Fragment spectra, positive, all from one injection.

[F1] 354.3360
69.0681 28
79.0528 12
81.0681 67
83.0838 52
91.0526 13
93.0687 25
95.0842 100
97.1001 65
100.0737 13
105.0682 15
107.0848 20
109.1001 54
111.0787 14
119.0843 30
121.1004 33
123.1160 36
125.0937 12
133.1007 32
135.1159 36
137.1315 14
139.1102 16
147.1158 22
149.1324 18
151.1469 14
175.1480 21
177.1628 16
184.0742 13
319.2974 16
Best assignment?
The ion is C22H44NO2+. Confidence 0.96. It comes off at 525 s.
Peak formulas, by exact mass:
93.0687: C7H9+
95.0842: C7H11+
97.1001: C7H13+
107.0848: C8H11+
109.1001: C8H13+
119.0843: C9H11+
121.1004: C9H13+
123.1160: C9H15+
133.1007: C10H13+
135.1159: C10H15+
137.1315: C10H17+
139.1102: C9H15O+
147.1158: C11H15+
149.1324: C11H17+
151.1469: C11H19+
175.1480: C13H19+ (C9H25NO2 lost)
177.1628: C13H21+ (C9H23NO2 lost)
319.2974: C22H39O+ (H2O + NH3 lost)

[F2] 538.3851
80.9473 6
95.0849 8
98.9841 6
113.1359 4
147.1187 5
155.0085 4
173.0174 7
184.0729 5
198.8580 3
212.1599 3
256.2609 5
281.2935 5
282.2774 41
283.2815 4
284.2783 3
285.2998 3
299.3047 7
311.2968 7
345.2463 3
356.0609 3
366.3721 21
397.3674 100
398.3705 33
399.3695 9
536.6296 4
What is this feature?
Fragments are those of a lysophosphatidylethanolamine. Mass fits LPE 22:0, C27H56NO7P, as [M+H]+. It comes off at 540 s.
Peak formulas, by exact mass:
95.0849: C7H11+
98.9841: H4O4P+
256.2609: C16H34NO+
282.2774: C18H36NO+
366.3721: C24H48NO+ (C3H9O6P lost)
397.3674: C25H49O3+ (C2H8NO4P lost)

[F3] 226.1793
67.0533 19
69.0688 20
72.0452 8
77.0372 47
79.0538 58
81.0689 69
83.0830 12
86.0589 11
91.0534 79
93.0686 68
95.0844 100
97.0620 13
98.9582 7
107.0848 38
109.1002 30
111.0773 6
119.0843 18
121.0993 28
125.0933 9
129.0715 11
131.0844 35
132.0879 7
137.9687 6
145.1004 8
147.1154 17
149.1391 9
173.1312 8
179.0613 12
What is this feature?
The ion is C13H24NO2+. Confidence 0.99. It comes off at 552 s.
Peak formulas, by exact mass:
67.0533: C5H7+ (C8H17NO2 lost)
69.0688: C5H9+ (C8H15NO2 lost)
79.0538: C6H7+ (C7H17NO2 lost)
81.0689: C6H9+ (C7H15NO2 lost)
86.0589: C4H8NO+ (C9H16O lost)
91.0534: C7H7+ (C6H17NO2 lost)
93.0686: C7H9+ (C6H15NO2 lost)
95.0844: C7H11+ (C6H13NO2 lost)
107.0848: C8H11+ (C5H13NO2 lost)
109.1002: C8H13+ (C5H11NO2 lost)
119.0843: C9H11+ (C4H13NO2 lost)
131.0844: C10H11+ (C3H13NO2 lost)
145.1004: C11H13+ (C2H11NO2 lost)
147.1154: C11H15+ (C2H9NO2 lost)
173.1312: C13H17+ (2 H2O + NH3 lost)

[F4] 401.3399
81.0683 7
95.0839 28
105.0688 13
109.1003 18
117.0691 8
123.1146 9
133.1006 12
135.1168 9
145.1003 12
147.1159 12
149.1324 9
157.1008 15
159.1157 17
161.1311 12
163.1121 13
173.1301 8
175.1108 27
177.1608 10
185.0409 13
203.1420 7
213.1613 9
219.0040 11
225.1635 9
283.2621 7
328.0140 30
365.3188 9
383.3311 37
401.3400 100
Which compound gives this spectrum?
The ion is C27H45O2+. Class: Steroids and steroid derivatives. Confidence 1.00. It comes off at 589 s.
Peak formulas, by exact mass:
105.0688: C8H9+
109.1003: C8H13+
117.0691: C9H9+
133.1006: C10H13+
135.1168: C10H15+
145.1003: C11H13+
147.1159: C11H15+
149.1324: C11H17+
157.1008: C12H13+
159.1157: C12H15+
161.1311: C12H17+
175.1108: C12H15O+
203.1420: C14H19O+ (C13H26O lost)
283.2621: C18H35O2+ (C9H10 lost)
365.3188: C27H41+ (2 H2O lost)
383.3311: C27H43O+ (H2O lost)
401.3400: precursor
Candidates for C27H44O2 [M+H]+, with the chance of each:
Calcidiol, C=C1CCC(O)CC1=CC=C1CCCC2(C)C1CCC2C(C)CCCC(C)(C)O (0.09)
7-Oxocholesterol, CC(C)CCCC(C)C1CCC2C3C(=O)C=C4CC(O)CCC4(C)C3CCC12C (0.07)
cholesta-5,7-dien-3beta,25-diol, CC(CCCC(C)(C)O)C1CCC2C3=CC=C4CC(O)CCC4(C)C3CCC21C (0.06)
Colestolone, CC(C)CCCC(C)C1CC(=O)C2=C3CCC4CC(O)CCC4(C)C3CCC21C (0.03)
not listed (0.75)

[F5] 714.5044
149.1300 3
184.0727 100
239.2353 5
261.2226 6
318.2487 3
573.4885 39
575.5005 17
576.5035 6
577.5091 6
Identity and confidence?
The ion is C39H73NO8P+. Confidence 1.00. It comes off at 593 s.
Peak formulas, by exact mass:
184.0727: C5H15NO4P+
239.2353: C16H31O+
573.4885: C37H65O4+ (C2H8NO4P lost)
575.5005: C37H67O4+ (C2H6NO4P lost)

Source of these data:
Mass spectrometer: impact
Study design: Pseudomonas aeruginosa PAO1 was grown statically for 72 h in synthetic cystic fibrosis sputum medium (SCFM1) with or without 0.5% porcine gastric mucin. The study asks how mucin changes secondary metabolite production, including siderophores. Uninoculated medium controls and standard mixes were also run.
Run details: time: 72 h; medium: SCFM1 with 0.5% porcine gastric mucin; run type: medium control
Study: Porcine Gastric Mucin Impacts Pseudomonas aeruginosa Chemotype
Tags: mucin, porcine gastric mucin, artificial sputum medium, ASM
Accession: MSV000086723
